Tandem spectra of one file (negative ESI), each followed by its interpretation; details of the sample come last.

{"id": "S1", "parent_mz": 460.2051, "charge": "1-", "collision_energy": 35, "Mz": [460.2048,448.8734,442.1943,440.6707,402.4149,398.3453,371.1566,370.3888,353.1468,328.2875,309.1580,260.1246,226.1181,200.1039,199.0717,198.0881,189.0874,171.0767,155.0817,154.0981,145.0614,128.0347,127.0872,127.0508,98.8704,88.0401,87.0559,76.0674], "i": [100,3,23,3,3,3,6,3,4,3,3,8,3,26,3,3,5,7,4,8,4,5,4,6,3,15,6,3], "ion": ["C18H30N5O9- (precursor)","","C18H28N5O8-","","","","C15H23N4O7-","","C15H21N4O6-","","C16H23NO5-•","C10H18N3O5-","","C8H14N3O3-","C8H11N2O4-","C8H12N3O3-","C7H13N2O4-","C7H11N2O3-","C7H11N2O2-","C7H12N3O-","C5H9N2O3-","C5H6NO3-","C6H11N2O-","C5H7N2O2-","","C3H6NO2-","C3H7N2O-",""]}
Likely formula C18H31N5O9 ([M-H]-, ion C18H30N5O9-). Likely class: Carboxylic acids and derivatives. Observed at 1.1 min.
Chance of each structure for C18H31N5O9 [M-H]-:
Ala-gamma-Glu-meso-Dap-Ala, CC(N)C(=O)NC(CCC(=O)NC(CCCC(N)C(=O)O)C(=O)NC(C)C(=O)O)C(=O)O 0.34
other 0.66

{"id": "S2", "parent_mz": 565.0482, "charge": "1-", "collision_energy": 35, "Mz": [565.0480,393.9315,326.9896,323.7292,323.0284,280.0229,241.0118,224.0078,211.0004,158.9251,150.9801,139.0127,104.0237,96.9694,78.9588,52.0095], "i": [35,7,6,6,100,12,15,6,9,13,9,6,6,29,61,6], "ion": ["C15H23N2O17P2- (precursor)","","","","C9H12N2O9P-","C8H11NO8P-","C6H10O8P-","","C5H8O7P-","","C3H4O5P-","","","H2O4P-","O3P-",""]}
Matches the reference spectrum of Uridine diphosphate glucose. Formula C15H24N2O17P2, ion [M-H]-, structure O=c1nc(O)ccn1C1OC(COP(=O)(O)OP(=O)(O)OC2OC(CO)C(O)C(O)C2O)C(O)C1O. No standard was run, so an isomer is possible. Observed at 1.1 min.

{"id": "S3", "parent_mz": 146.0457, "charge": "1-", "collision_energy": 35, "Mz": [112.1010,102.0556,101.9335,92.9587,74.0245,61.9881,57.0342,50.0165], "i": [10,16,10,10,14,100,15,9], "ion": ["","C4H8NO2-","","","C2H4NO2-","","C3H5O-",""]}
Ion formula C5H8NO4-; adduct and structure open. Observed at 1.1 min.

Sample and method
Sample origin: Vibrio cholerae
Acquired on: Thermo Fusion Orbitrap
Material: bacterial cells
Method: rp neg
Strain: N16961 background
This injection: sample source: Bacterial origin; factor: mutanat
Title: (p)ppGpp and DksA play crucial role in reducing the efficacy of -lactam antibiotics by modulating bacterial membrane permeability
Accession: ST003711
